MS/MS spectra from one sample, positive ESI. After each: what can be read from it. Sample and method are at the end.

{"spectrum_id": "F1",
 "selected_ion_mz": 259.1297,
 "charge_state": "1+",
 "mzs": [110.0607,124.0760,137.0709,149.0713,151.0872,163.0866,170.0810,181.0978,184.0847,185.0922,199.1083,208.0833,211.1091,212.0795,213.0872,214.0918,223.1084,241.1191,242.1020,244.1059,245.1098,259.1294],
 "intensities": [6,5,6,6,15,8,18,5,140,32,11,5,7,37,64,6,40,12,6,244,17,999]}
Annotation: Ion C11H19N2O5+, likely [M+H]+ of C11H18N2O5; structure open. Estimated probability 1.00. Eluted at 88 s.
Chance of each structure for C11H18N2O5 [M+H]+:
- aplysiapalythine C, CN=C1CC(O)(CO)CC(NCC(=O)O)=C1OC (0.29)
- COC1=C(NC=C(O)CO)CC(O)(CO)CC1=N (in silico) (0.06)
- not listed (0.65)
Peak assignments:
- 151.0872 C8H11N2O+ loss of C3H8O4
- 170.0810 C8H12NO3+ loss of C3H7NO2
- 184.0847 C8H12N2O3+•
- 185.0922 C8H13N2O3+ loss of C3H6O2
- 199.1083 C9H15N2O3+ loss of C2H4O2
- 212.0795 C9H12N2O4+•
- 213.0872 C9H13N2O4+ loss of C2H6O
- 223.1084 C11H15N2O3+ loss of 2 H2O
- 241.1191 C11H17N2O4+ loss of H2O
- 244.1059 C10H16N2O5+•
- 259.1294 precursor

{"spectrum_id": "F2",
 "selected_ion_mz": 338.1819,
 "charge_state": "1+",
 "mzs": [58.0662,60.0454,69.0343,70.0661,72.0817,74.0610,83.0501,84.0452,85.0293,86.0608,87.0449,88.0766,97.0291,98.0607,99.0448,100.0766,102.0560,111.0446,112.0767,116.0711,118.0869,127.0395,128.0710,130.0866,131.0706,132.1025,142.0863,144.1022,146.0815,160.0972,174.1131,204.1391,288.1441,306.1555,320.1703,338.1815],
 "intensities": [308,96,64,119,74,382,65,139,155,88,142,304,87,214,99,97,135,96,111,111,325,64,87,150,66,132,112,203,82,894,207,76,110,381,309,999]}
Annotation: Ion C14H28NO8+, likely [M+H]+ of C14H27NO8; structure open. Class: Organooxygen compounds. Estimated probability 0.94. Eluted at 89 s.
Peak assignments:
- 58.0662 C3H8N+
- 60.0454 C2H6NO+
- 69.0343 C4H5O+
- 70.0661 C4H8N+
- 72.0817 C4H10N+
- 74.0610 C3H8NO+
- 83.0501 C5H7O+
- 84.0452 C4H6NO+
- 85.0293 C4H5O2+
- 86.0608 C4H8NO+
- 87.0449 C4H7O2+
- 88.0766 C4H10NO+
- 97.0291 C5H5O2+
- 98.0607 C5H8NO+
- 99.0448 C5H7O2+
- 100.0766 C5H10NO+
- 102.0560 C4H8NO2+
- 111.0446 C6H7O2+
- 112.0767 C6H10NO+
- 116.0711 C5H10NO2+
- 118.0869 C5H12NO2+
- 127.0395 C6H7O3+
- 128.0710 C6H10NO2+
- 130.0866 C6H12NO2+
- 131.0706 C6H11O3+
- 132.1025 C6H14NO2+
- 142.0863 C7H12NO2+ loss of C7H16O6
- 144.1022 C7H14NO2+ loss of C7H14O6
- 146.0815 C6H12NO3+ loss of C8H16O5
- 160.0972 C7H14NO3+ loss of C7H14O5
- 174.1131 C8H16NO3+ loss of C6H12O5
- 204.1391 C13H18NO+ loss of CH10O7
- 288.1441 C13H22NO6+ loss of CH6O2
- 306.1555 C13H24NO7+ loss of CH4O
- 320.1703 C14H26NO7+ loss of H2O
- 338.1815 precursor

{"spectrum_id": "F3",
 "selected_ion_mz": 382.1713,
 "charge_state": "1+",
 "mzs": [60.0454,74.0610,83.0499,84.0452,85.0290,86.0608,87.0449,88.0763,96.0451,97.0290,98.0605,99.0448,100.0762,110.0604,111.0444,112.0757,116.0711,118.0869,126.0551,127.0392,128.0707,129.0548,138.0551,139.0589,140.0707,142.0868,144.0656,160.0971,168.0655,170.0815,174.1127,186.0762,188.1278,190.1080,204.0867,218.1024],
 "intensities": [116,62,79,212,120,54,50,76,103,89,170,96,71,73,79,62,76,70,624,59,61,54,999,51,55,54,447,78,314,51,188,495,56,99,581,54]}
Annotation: Ion C15H28NO10+, likely [M+H]+ of C15H27NO10; structure open. Class: Organooxygen compounds. Estimated probability 0.96. Eluted at 90 s.
Peak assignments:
- 60.0454 C2H6NO+
- 74.0610 C3H8NO+
- 83.0499 C5H7O+
- 84.0452 C4H6NO+
- 85.0290 C4H5O2+
- 86.0608 C4H8NO+
- 87.0449 C4H7O2+
- 88.0763 C4H10NO+
- 96.0451 C5H6NO+
- 97.0290 C5H5O2+
- 98.0605 C5H8NO+
- 99.0448 C5H7O2+
- 100.0762 C5H10NO+
- 110.0604 C6H8NO+
- 111.0444 C6H7O2+
- 112.0757 C6H10NO+
- 116.0711 C5H10NO2+
- 118.0869 C5H12NO2+
- 126.0551 C6H8NO2+
- 127.0392 C6H7O3+
- 128.0707 C6H10NO2+
- 129.0548 C6H9O3+
- 138.0551 C7H8NO2+
- 140.0707 C7H10NO2+
- 142.0868 C7H12NO2+
- 144.0656 C6H10NO3+
- 160.0971 C7H14NO3+
- 168.0655 C8H10NO3+
- 170.0815 C8H12NO3+
- 174.1127 C8H16NO3+
- 186.0762 C8H12NO4+ loss of C7H16O6
- 188.1278 C9H18NO3+ loss of C6H10O7
- 190.1080 C8H16NO4+ loss of C7H12O6
- 204.0867 C8H14NO5+ loss of C7H14O5
- 218.1024 C9H16NO5+ loss of C6H12O5

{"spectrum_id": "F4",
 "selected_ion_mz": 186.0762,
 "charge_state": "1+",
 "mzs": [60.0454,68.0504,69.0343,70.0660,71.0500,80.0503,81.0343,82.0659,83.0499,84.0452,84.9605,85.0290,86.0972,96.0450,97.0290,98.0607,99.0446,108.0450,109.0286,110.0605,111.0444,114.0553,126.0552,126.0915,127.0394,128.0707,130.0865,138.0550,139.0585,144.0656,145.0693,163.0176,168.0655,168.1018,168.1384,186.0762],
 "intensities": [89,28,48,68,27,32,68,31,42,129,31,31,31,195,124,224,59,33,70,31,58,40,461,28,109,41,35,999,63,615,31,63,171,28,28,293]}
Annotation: Ion formula C8H12NO4+; adduct and structure open. Estimated probability 1.00. Eluted at 93 s.
Peak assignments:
- 60.0454 C2H6NO+ loss of C6H6O3
- 69.0343 C4H5O+ loss of C4H7NO3
- 70.0660 C4H8N+ loss of C4H4O4
- 81.0343 C5H5O+ loss of C3H7NO3
- 83.0499 C5H7O+ loss of C3H5NO3
- 84.0452 C4H6NO+ loss of C4H6O3
- 96.0450 C5H6NO+ loss of C3H6O3
- 97.0290 C5H5O2+ loss of C3H7NO2
- 98.0607 C5H8NO+ loss of C3H4O3
- 99.0446 C5H7O2+ loss of C3H5NO2
- 109.0286 C6H5O2+ loss of C2H7NO2
- 111.0444 C6H7O2+ loss of C2H5NO2
- 126.0552 C6H8NO2+ loss of C2H4O2
- 127.0394 C6H7O3+ loss of C2H5NO
- 128.0707 C6H10NO2+ loss of C2H2O2
- 138.0550 C7H8NO2+ loss of CH4O2
- 144.0656 C6H10NO3+ loss of C2H2O
- 168.0655 C8H10NO3+ loss of H2O
- 186.0762 precursor

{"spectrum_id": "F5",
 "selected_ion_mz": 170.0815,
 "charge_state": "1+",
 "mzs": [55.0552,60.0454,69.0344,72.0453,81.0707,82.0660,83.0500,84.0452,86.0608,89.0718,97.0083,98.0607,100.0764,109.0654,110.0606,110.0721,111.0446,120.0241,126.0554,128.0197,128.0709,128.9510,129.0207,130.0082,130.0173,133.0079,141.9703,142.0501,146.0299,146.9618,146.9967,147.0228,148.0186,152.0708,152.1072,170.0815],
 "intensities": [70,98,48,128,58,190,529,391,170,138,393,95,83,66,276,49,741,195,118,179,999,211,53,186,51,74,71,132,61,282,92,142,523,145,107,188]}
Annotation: Ion formula C8H12NO3+; adduct and structure open. Estimated probability 0.99. Eluted at 96 s.
Peak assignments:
- 55.0552 C4H7+ loss of C4H5NO3
- 60.0454 C2H6NO+ loss of C6H6O2
- 69.0344 C4H5O+ loss of C4H7NO2
- 72.0453 C3H6NO+ loss of C5H6O2
- 81.0707 C6H9+ loss of C2H3NO3
- 82.0660 C5H8N+ loss of C3H4O3
- 83.0500 C5H7O+ loss of C3H5NO2
- 84.0452 C4H6NO+ loss of C4H6O2
- 86.0608 C4H8NO+ loss of C4H4O2
- 98.0607 C5H8NO+ loss of C3H4O2
- 100.0764 C5H10NO+ loss of C3H2O2
- 109.0654 C7H9O+ loss of CH3NO2
- 110.0606 C6H8NO+ loss of C2H4O2
- 111.0446 C6H7O2+ loss of C2H5NO
- 126.0554 C6H8NO2+ loss of C2H4O
- 128.0709 C6H10NO2+ loss of C2H2O
- 142.0501 C6H8NO3+ loss of C2H4
- 152.0708 C8H10NO2+ loss of H2O
- 170.0815 precursor

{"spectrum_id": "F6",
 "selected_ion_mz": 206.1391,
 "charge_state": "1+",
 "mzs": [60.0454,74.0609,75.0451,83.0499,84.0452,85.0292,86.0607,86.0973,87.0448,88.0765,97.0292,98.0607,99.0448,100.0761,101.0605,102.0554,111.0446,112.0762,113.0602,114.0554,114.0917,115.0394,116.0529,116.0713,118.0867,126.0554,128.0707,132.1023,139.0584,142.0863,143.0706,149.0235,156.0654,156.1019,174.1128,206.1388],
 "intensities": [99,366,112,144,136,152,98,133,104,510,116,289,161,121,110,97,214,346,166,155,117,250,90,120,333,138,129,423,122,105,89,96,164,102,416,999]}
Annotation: Ion formula C9H20NO4+; adduct and structure open. Estimated probability 0.97. Eluted at 96 s.
Peak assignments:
- 60.0454 C2H6NO+ loss of C7H14O3
- 74.0609 C3H8NO+ loss of C6H12O3
- 75.0451 C3H7O2+ loss of C6H13NO2
- 83.0499 C5H7O+ loss of C4H13NO3
- 84.0452 C4H6NO+ loss of C5H14O3
- 85.0292 C4H5O2+ loss of C5H15NO2
- 86.0607 C4H8NO+ loss of C5H12O3
- 86.0973 C5H12N+ loss of C4H8O4
- 87.0448 C4H7O2+ loss of C5H13NO2
- 88.0765 C4H10NO+ loss of C5H10O3
- 97.0292 C5H5O2+ loss of C4H15NO2
- 98.0607 C5H8NO+ loss of C4H12O3
- 99.0448 C5H7O2+ loss of C4H13NO2
- 100.0761 C5H10NO+ loss of C4H10O3
- 101.0605 C5H9O2+ loss of C4H11NO2
- 102.0554 C4H8NO2+ loss of C5H12O2
- 111.0446 C6H7O2+ loss of C3H13NO2
- 112.0762 C6H10NO+ loss of C3H10O3
- 113.0602 C6H9O2+ loss of C3H11NO2
- 114.0917 C6H12NO+ loss of C3H8O3
- 116.0713 C5H10NO2+ loss of C4H10O2
- 118.0867 C5H12NO2+ loss of C4H8O2
- 126.0554 C6H8NO2+ loss of C3H12O2
- 128.0707 C6H10NO2+ loss of C3H10O2
- 132.1023 C6H14NO2+ loss of C3H6O2
- 142.0863 C7H12NO2+ loss of C2H8O2
- 143.0706 C7H11O3+ loss of C2H9NO
- 156.1019 C8H14NO2+ loss of CH6O2
- 174.1128 C8H16NO3+ loss of CH4O
- 206.1388 precursor

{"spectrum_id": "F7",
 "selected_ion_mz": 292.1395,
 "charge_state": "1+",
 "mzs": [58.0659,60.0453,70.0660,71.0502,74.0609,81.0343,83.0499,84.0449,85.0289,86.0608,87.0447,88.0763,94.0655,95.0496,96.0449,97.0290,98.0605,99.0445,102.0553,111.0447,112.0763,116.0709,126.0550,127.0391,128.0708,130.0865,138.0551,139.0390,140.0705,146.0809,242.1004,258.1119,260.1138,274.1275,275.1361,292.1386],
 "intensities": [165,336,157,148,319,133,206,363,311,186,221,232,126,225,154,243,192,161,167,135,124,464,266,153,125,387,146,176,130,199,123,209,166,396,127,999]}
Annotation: Ion formula C12H22NO7+; adduct and structure open. Estimated probability 0.99. Eluted at 97 s.
Peak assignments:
- 58.0659 C3H8N+
- 60.0453 C2H6NO+
- 70.0660 C4H8N+
- 71.0502 C4H7O+
- 74.0609 C3H8NO+
- 81.0343 C5H5O+
- 83.0499 C5H7O+
- 84.0449 C4H6NO+
- 85.0289 C4H5O2+
- 86.0608 C4H8NO+
- 87.0447 C4H7O2+
- 88.0763 C4H10NO+
- 94.0655 C6H8N+ loss of C6H14O7
- 95.0496 C6H7O+ loss of C6H15NO6
- 96.0449 C5H6NO+ loss of C7H16O6
- 97.0290 C5H5O2+ loss of C7H17NO5
- 98.0605 C5H8NO+ loss of C7H14O6
- 99.0445 C5H7O2+ loss of C7H15NO5
- 102.0553 C4H8NO2+ loss of C8H14O5
- 111.0447 C6H7O2+ loss of C6H15NO5
- 112.0763 C6H10NO+ loss of C6H12O6
- 116.0709 C5H10NO2+ loss of C7H12O5
- 126.0550 C6H8NO2+ loss of C6H14O5
- 127.0391 C6H7O3+ loss of C6H15NO4
- 128.0708 C6H10NO2+ loss of C6H12O5
- 130.0865 C6H12NO2+ loss of C6H10O5
- 138.0551 C7H8NO2+ loss of C5H14O5
- 139.0390 C7H7O3+ loss of C5H15NO4
- 140.0705 C7H10NO2+ loss of C5H12O5
- 146.0809 C6H12NO3+ loss of C6H10O4
- 260.1138 C11H18NO6+ loss of CH4O
- 292.1386 precursor

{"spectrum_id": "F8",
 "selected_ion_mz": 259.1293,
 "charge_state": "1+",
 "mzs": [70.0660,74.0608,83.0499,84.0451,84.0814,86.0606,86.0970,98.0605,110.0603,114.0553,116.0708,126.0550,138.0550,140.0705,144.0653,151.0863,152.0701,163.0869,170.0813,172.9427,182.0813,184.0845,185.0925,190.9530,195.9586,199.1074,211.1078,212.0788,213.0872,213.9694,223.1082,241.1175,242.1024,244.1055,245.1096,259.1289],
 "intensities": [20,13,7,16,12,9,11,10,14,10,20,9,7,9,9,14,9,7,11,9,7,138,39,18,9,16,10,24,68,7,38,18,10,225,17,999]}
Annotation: Ion formula C11H19N2O5+; adduct and structure open. Estimated probability 1.00. Eluted at 98 s.
Peak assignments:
- 70.0660 C4H8N+ loss of C7H11NO5
- 74.0608 C3H8NO+ loss of C8H11NO4
- 84.0451 C4H6NO+ loss of C7H13NO4
- 84.0814 C5H10N+ loss of C6H9NO5
- 86.0970 C5H12N+ loss of C6H7NO5
- 98.0605 C5H8NO+ loss of C6H11NO4
- 110.0603 C6H8NO+ loss of C5H11NO4
- 114.0553 C5H8NO2+ loss of C6H11NO3
- 116.0708 C5H10NO2+ loss of C6H9NO3
- 126.0550 C6H8NO2+ loss of C5H11NO3
- 140.0705 C7H10NO2+ loss of C4H9NO3
- 151.0863 C8H11N2O+ loss of C3H8O4
- 152.0701 C8H10NO2+ loss of C3H9NO3
- 170.0813 C8H12NO3+ loss of C3H7NO2
- 184.0845 C8H12N2O3+•
- 185.0925 C8H13N2O3+ loss of C3H6O2
- 199.1074 C9H15N2O3+ loss of C2H4O2
- 211.1078 C10H15N2O3+ loss of CH4O2
- 213.0872 C9H13N2O4+ loss of C2H6O
- 223.1082 C11H15N2O3+ loss of 2 H2O
- 242.1024 C11H16NO5+ loss of NH3
- 244.1055 C10H16N2O5+•
- 259.1289 precursor

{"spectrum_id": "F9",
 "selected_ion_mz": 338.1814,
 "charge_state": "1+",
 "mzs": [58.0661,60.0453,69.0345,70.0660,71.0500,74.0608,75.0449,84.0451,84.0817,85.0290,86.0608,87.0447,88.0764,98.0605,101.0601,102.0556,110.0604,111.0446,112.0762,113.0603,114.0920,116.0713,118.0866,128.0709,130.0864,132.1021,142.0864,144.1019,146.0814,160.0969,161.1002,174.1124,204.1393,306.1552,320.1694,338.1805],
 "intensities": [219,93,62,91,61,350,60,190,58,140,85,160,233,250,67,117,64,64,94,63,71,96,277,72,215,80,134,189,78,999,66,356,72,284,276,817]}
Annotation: Ion formula C14H28NO8+; adduct and structure open. Class: Organooxygen compounds. Estimated probability 1.00. Eluted at 99 s.
Peak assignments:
- 58.0661 C3H8N+
- 60.0453 C2H6NO+
- 69.0345 C4H5O+
- 70.0660 C4H8N+
- 71.0500 C4H7O+
- 74.0608 C3H8NO+
- 75.0449 C3H7O2+
- 84.0451 C4H6NO+
- 84.0817 C5H10N+
- 85.0290 C4H5O2+
- 86.0608 C4H8NO+
- 87.0447 C4H7O2+
- 88.0764 C4H10NO+
- 98.0605 C5H8NO+
- 101.0601 C5H9O2+
- 102.0556 C4H8NO2+
- 110.0604 C6H8NO+
- 111.0446 C6H7O2+
- 112.0762 C6H10NO+
- 113.0603 C6H9O2+
- 114.0920 C6H12NO+
- 116.0713 C5H10NO2+
- 118.0866 C5H12NO2+
- 128.0709 C6H10NO2+
- 130.0864 C6H12NO2+
- 132.1021 C6H14NO2+
- 142.0864 C7H12NO2+ loss of C7H16O6
- 144.1019 C7H14NO2+ loss of C7H14O6
- 146.0814 C6H12NO3+ loss of C8H16O5
- 160.0969 C7H14NO3+ loss of C7H14O5
- 174.1124 C8H16NO3+ loss of C6H12O5
- 204.1393 C13H18NO+ loss of CH10O7
- 306.1552 C13H24NO7+ loss of CH4O
- 338.1805 precursor

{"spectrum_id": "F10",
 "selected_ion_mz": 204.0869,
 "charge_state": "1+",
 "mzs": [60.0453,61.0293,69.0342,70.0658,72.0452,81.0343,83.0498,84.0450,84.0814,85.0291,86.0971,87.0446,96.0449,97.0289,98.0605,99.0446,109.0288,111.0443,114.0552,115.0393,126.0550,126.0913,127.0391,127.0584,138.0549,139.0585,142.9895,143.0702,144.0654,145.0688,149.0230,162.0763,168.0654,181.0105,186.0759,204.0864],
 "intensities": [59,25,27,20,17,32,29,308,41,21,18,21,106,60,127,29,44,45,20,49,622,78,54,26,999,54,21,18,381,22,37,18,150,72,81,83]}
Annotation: Ion formula C8H14NO5+; adduct and structure open. Class: Organooxygen compounds. Estimated probability 1.00. Eluted at 100 s.
Peak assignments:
- 60.0453 C2H6NO+ loss of C6H8O4
- 84.0450 C4H6NO+ loss of C4H8O4
- 84.0814 C5H10N+ loss of C3H4O5
- 96.0449 C5H6NO+ loss of C3H8O4
- 97.0289 C5H5O2+ loss of C3H9NO3
- 98.0605 C5H8NO+ loss of C3H6O4
- 109.0288 C6H5O2+ loss of C2H9NO3
- 111.0443 C6H7O2+ loss of C2H7NO3
- 115.0393 C5H7O3+ loss of C3H7NO2
- 126.0550 C6H8NO2+ loss of C2H6O3
- 126.0913 C7H12NO+ loss of CH2O4
- 127.0391 C6H7O3+ loss of C2H7NO2
- 138.0549 C7H8NO2+ loss of CH6O3
- 144.0654 C6H10NO3+ loss of C2H4O2
- 168.0654 C8H10NO3+ loss of 2 H2O
- 186.0759 C8H12NO4+ loss of H2O
- 204.0864 precursor

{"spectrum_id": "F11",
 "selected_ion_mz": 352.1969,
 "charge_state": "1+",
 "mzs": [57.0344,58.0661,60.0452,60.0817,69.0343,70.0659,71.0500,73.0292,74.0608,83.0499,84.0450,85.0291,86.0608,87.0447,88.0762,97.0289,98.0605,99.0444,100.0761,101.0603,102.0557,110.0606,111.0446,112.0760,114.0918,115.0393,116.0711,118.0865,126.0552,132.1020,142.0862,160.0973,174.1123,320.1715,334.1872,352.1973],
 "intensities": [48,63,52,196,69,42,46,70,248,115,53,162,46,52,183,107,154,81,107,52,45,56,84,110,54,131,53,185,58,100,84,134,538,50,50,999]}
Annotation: Ion C15H30NO8+, likely [M+H]+ of C15H29NO8; structure open. Class: Organooxygen compounds. Estimated probability 0.95. Eluted at 100 s.
Peak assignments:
- 57.0344 C3H5O+
- 58.0661 C3H8N+
- 60.0452 C2H6NO+
- 60.0817 C3H10N+
- 69.0343 C4H5O+
- 70.0659 C4H8N+
- 71.0500 C4H7O+
- 73.0292 C3H5O2+
- 74.0608 C3H8NO+
- 83.0499 C5H7O+
- 84.0450 C4H6NO+
- 85.0291 C4H5O2+
- 86.0608 C4H8NO+
- 87.0447 C4H7O2+
- 88.0762 C4H10NO+
- 97.0289 C5H5O2+
- 98.0605 C5H8NO+
- 99.0444 C5H7O2+
- 100.0761 C5H10NO+
- 101.0603 C5H9O2+
- 102.0557 C4H8NO2+
- 110.0606 C6H8NO+
- 111.0446 C6H7O2+
- 112.0760 C6H10NO+
- 114.0918 C6H12NO+
- 115.0393 C5H7O3+
- 116.0711 C5H10NO2+
- 118.0865 C5H12NO2+
- 126.0552 C6H8NO2+
- 132.1020 C6H14NO2+
- 142.0862 C7H12NO2+
- 160.0973 C7H14NO3+ loss of C8H16O5
- 174.1123 C8H16NO3+ loss of C7H14O5
- 320.1715 C14H26NO7+ loss of CH4O
- 334.1872 C15H28NO7+ loss of H2O
- 352.1973 precursor

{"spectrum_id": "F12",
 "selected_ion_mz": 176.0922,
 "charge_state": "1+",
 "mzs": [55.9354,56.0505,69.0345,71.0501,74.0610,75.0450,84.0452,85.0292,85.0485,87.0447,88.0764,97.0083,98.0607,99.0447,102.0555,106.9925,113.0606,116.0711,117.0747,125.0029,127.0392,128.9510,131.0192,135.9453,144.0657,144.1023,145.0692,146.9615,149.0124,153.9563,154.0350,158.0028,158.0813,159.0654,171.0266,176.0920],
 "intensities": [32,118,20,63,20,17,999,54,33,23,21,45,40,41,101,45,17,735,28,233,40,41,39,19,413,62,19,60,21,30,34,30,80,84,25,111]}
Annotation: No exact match. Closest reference: Glutamic acid gamma methyl ester, COC(=O)CCC(N)C(=O)O ([M+H]+ 162.0761), shifted by +14.0157 (+CH2). Formula C7H13NO4, [M+H]+. Most simply one more CH2 (methylated form or homolog), position undetermined. Treat the relationship as a lead only. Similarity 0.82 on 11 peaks. Eluted at 101 s.
Peak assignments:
- 56.0505 C3H6N+ loss of C4H8O4
- 71.0501 C4H7O+ loss of C3H7NO3
- 84.0452 C4H6NO+ loss of C3H8O3
- 85.0292 C4H5O2+ loss of C3H9NO2
- 98.0607 C5H8NO+ loss of C2H6O3
- 99.0447 C5H7O2+ loss of C2H7NO2
- 102.0555 C4H8NO2+ loss of C3H6O2
- 113.0606 C6H9O2+ loss of CH5NO2
- 116.0711 C5H10NO2+ loss of C2H4O2
- 127.0392 C6H7O3+ loss of CH7NO
- 144.0657 C6H10NO3+ loss of CH4O
- 158.0813 C7H12NO3+ loss of H2O
- 159.0654 C7H11O4+ loss of NH3
- 176.0920 precursor

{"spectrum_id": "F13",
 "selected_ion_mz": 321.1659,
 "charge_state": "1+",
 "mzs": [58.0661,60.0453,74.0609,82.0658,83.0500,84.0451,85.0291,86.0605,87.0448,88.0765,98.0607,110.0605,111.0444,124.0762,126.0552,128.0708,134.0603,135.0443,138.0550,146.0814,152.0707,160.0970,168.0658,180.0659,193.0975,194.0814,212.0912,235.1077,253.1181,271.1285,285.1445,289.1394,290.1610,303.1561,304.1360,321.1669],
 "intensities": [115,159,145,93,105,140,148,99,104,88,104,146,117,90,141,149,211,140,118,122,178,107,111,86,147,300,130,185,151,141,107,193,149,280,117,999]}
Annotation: Ion C13H25N2O7+, likely [M+H]+ of C13H24N2O7; structure open. Estimated probability 0.93. Eluted at 104 s.
Peak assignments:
- 58.0661 C3H8N+
- 60.0453 C2H6NO+
- 74.0609 C3H8NO+
- 82.0658 C5H8N+
- 83.0500 C5H7O+
- 84.0451 C4H6NO+
- 85.0291 C4H5O2+
- 86.0605 C4H8NO+
- 87.0448 C4H7O2+
- 88.0765 C4H10NO+
- 98.0607 C5H8NO+
- 110.0605 C6H8NO+
- 111.0444 C6H7O2+
- 124.0762 C7H10NO+ loss of C6H15NO6
- 126.0552 C6H8NO2+ loss of C7H17NO5
- 128.0708 C6H10NO2+ loss of C7H15NO5
- 134.0603 C8H8NO+ loss of C5H17NO6
- 135.0443 C8H7O2+ loss of C5H18N2O5
- 138.0550 C7H8NO2+ loss of C6H17NO5
- 146.0814 C6H12NO3+ loss of C7H13NO4
- 152.0707 C8H10NO2+ loss of C5H15NO5
- 160.0970 C7H14NO3+ loss of C6H11NO4
- 168.0658 C8H10NO3+ loss of C5H15NO4
- 193.0975 C10H13N2O2+ loss of C3H12O5
- 194.0814 C10H12NO3+ loss of C3H13NO4
- 235.1077 C12H15N2O3+ loss of CH10O4
- 285.1445 C13H21N2O5+ loss of 2 H2O
- 289.1394 C12H21N2O6+ loss of CH4O
- 303.1561 C13H23N2O6+ loss of H2O
- 321.1669 precursor

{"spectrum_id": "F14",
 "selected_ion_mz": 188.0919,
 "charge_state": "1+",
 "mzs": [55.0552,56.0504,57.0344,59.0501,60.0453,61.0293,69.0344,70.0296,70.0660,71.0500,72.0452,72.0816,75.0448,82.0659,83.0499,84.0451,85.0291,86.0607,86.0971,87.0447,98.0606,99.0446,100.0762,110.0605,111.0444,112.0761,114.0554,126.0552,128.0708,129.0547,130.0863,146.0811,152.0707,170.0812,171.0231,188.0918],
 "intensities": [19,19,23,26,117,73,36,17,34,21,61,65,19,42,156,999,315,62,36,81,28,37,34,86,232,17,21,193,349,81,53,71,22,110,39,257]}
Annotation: Ion formula C8H14NO4+; adduct and structure open. Estimated probability 1.00. Eluted at 104 s.
Peak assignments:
- 60.0453 C2H6NO+ loss of C6H8O3
- 61.0293 C2H5O2+ loss of C6H9NO2
- 72.0452 C3H6NO+ loss of C5H8O3
- 72.0816 C4H10N+ loss of C4H4O4
- 82.0659 C5H8N+ loss of C3H6O4
- 83.0499 C5H7O+ loss of C3H7NO3
- 84.0451 C4H6NO+ loss of C4H8O3
- 85.0291 C4H5O2+ loss of C4H9NO2
- 86.0607 C4H8NO+ loss of C4H6O3
- 87.0447 C4H7O2+ loss of C4H7NO2
- 110.0605 C6H8NO+ loss of C2H6O3
- 111.0444 C6H7O2+ loss of C2H7NO2
- 126.0552 C6H8NO2+ loss of C2H6O2
- 128.0708 C6H10NO2+ loss of C2H4O2
- 129.0547 C6H9O3+ loss of C2H5NO
- 130.0863 C6H12NO2+ loss of C2H2O2
- 146.0811 C6H12NO3+ loss of C2H2O
- 170.0812 C8H12NO3+ loss of H2O
- 188.0918 precursor

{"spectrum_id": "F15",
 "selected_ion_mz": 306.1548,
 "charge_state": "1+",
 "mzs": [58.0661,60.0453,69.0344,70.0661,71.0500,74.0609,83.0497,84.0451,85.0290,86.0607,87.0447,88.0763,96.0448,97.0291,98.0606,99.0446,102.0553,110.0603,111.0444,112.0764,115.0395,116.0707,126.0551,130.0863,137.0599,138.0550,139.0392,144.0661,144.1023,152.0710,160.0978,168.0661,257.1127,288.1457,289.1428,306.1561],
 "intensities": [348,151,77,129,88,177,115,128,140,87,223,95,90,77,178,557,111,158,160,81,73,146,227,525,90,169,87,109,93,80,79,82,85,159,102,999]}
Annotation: Ion formula C13H24NO7+; adduct and structure open. Estimated probability 0.99. Eluted at 104 s.
Peak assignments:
- 58.0661 C3H8N+
- 60.0453 C2H6NO+
- 69.0344 C4H5O+
- 70.0661 C4H8N+
- 71.0500 C4H7O+
- 74.0609 C3H8NO+
- 83.0497 C5H7O+
- 84.0451 C4H6NO+
- 85.0290 C4H5O2+
- 86.0607 C4H8NO+
- 87.0447 C4H7O2+
- 88.0763 C4H10NO+
- 96.0448 C5H6NO+
- 97.0291 C5H5O2+
- 98.0606 C5H8NO+
- 99.0446 C5H7O2+
- 102.0553 C4H8NO2+
- 110.0603 C6H8NO+ loss of C7H16O6
- 111.0444 C6H7O2+ loss of C7H17NO5
- 112.0764 C6H10NO+ loss of C7H14O6
- 115.0395 C5H7O3+ loss of C8H17NO4
- 116.0707 C5H10NO2+ loss of C8H14O5
- 126.0551 C6H8NO2+ loss of C7H16O5
- 130.0863 C6H12NO2+ loss of C7H12O5
- 137.0599 C8H9O2+ loss of C5H15NO5
- 138.0550 C7H8NO2+ loss of C6H16O5
- 139.0392 C7H7O3+ loss of C6H17NO4
- 144.0661 C6H10NO3+ loss of C7H14O4
- 144.1023 C7H14NO2+ loss of C6H10O5
- 152.0710 C8H10NO2+ loss of C5H14O5
- 160.0978 C7H14NO3+ loss of C6H10O4
- 168.0661 C8H10NO3+ loss of C5H14O4
- 288.1457 C13H22NO6+ loss of H2O
- 306.1561 precursor

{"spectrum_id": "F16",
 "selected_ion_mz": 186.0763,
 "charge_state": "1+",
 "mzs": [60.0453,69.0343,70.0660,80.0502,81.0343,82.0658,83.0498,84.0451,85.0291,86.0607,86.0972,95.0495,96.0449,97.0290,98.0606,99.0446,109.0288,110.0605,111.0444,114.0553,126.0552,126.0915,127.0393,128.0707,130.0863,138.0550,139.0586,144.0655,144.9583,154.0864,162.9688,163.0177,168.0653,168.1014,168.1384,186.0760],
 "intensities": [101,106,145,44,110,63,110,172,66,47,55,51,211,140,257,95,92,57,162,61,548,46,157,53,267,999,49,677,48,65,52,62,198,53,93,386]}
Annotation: Ion formula C8H12NO4+; adduct and structure open. Estimated probability 1.00. Eluted at 105 s.
Peak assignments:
- 60.0453 C2H6NO+ loss of C6H6O3
- 69.0343 C4H5O+ loss of C4H7NO3
- 70.0660 C4H8N+ loss of C4H4O4
- 80.0502 C5H6N+ loss of C3H6O4
- 81.0343 C5H5O+ loss of C3H7NO3
- 82.0658 C5H8N+ loss of C3H4O4
- 83.0498 C5H7O+ loss of C3H5NO3
- 84.0451 C4H6NO+ loss of C4H6O3
- 85.0291 C4H5O2+ loss of C4H7NO2
- 86.0607 C4H8NO+ loss of C4H4O3
- 86.0972 C5H12N+ loss of C3O4
- 95.0495 C6H7O+ loss of C2H5NO3
- 96.0449 C5H6NO+ loss of C3H6O3
- 97.0290 C5H5O2+ loss of C3H7NO2
- 98.0606 C5H8NO+ loss of C3H4O3
- 99.0446 C5H7O2+ loss of C3H5NO2
- 109.0288 C6H5O2+ loss of C2H7NO2
- 110.0605 C6H8NO+ loss of C2H4O3
- 111.0444 C6H7O2+ loss of C2H5NO2
- 114.0553 C5H8NO2+ loss of C3H4O2
- 126.0552 C6H8NO2+ loss of C2H4O2
- 127.0393 C6H7O3+ loss of C2H5NO
- 128.0707 C6H10NO2+ loss of C2H2O2
- 130.0863 C6H12NO2+ loss of C2O2
- 138.0550 C7H8NO2+ loss of CH4O2
- 144.0655 C6H10NO3+ loss of C2H2O
- 168.0653 C8H10NO3+ loss of H2O
- 186.0760 precursor

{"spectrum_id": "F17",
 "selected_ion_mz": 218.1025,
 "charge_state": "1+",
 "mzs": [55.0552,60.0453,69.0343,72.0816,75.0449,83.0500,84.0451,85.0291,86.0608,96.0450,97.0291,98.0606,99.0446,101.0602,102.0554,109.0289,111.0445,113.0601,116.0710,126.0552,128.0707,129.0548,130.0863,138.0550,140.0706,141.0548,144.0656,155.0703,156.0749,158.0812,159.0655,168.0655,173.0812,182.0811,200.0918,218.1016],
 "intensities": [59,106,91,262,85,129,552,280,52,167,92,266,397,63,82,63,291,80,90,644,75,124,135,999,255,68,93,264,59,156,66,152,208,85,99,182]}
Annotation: Ion formula C9H16NO5+; adduct and structure open. Estimated probability 1.00. Eluted at 105 s.
Peak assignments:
- 55.0552 C4H7+ loss of C5H9NO5
- 60.0453 C2H6NO+ loss of C7H10O4
- 69.0343 C4H5O+ loss of C5H11NO4
- 72.0816 C4H10N+ loss of C5H6O5
- 75.0449 C3H7O2+ loss of C6H9NO3
- 83.0500 C5H7O+ loss of C4H9NO4
- 84.0451 C4H6NO+ loss of C5H10O4
- 85.0291 C4H5O2+ loss of C5H11NO3
- 86.0608 C4H8NO+ loss of C5H8O4
- 96.0450 C5H6NO+ loss of C4H10O4
- 97.0291 C5H5O2+ loss of C4H11NO3
- 98.0606 C5H8NO+ loss of C4H8O4
- 99.0446 C5H7O2+ loss of C4H9NO3
- 101.0602 C5H9O2+ loss of C4H7NO3
- 102.0554 C4H8NO2+ loss of C5H8O3
- 109.0289 C6H5O2+ loss of C3H11NO3
- 111.0445 C6H7O2+ loss of C3H9NO3
- 113.0601 C6H9O2+ loss of C3H7NO3
- 116.0710 C5H10NO2+ loss of C4H6O3
- 126.0552 C6H8NO2+ loss of C3H8O3
- 128.0707 C6H10NO2+ loss of C3H6O3
- 129.0548 C6H9O3+ loss of C3H7NO2
- 130.0863 C6H12NO2+ loss of C3H4O3
- 138.0550 C7H8NO2+ loss of C2H8O3
- 140.0706 C7H10NO2+ loss of C2H6O3
- 141.0548 C7H9O3+ loss of C2H7NO2
- 144.0656 C6H10NO3+ loss of C3H6O2
- 155.0703 C8H11O3+ loss of CH5NO2
- 158.0812 C7H12NO3+ loss of C2H4O2
- 159.0655 C7H11O4+ loss of C2H5NO
- 168.0655 C8H10NO3+ loss of CH6O2
- 173.0812 C8H13O4+ loss of CH3NO
- 182.0811 C9H12NO3+ loss of 2 H2O
- 200.0918 C9H14NO4+ loss of H2O
- 218.1016 precursor

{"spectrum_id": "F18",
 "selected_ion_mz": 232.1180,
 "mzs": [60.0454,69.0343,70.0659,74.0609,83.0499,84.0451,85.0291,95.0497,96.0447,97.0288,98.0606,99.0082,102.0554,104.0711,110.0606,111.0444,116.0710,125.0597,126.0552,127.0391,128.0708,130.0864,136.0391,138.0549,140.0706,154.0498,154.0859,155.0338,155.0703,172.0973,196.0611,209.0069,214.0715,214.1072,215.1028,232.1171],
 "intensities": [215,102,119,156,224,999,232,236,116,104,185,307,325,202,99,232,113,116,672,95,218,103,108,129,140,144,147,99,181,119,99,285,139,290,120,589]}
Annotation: No annotation. Eluted at 106 s.

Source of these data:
Source given for the study: environmental samples
Extract: PPL solid-phase extraction
Material: algae extract 15% in marine DOM
Method: laboratory 12
Data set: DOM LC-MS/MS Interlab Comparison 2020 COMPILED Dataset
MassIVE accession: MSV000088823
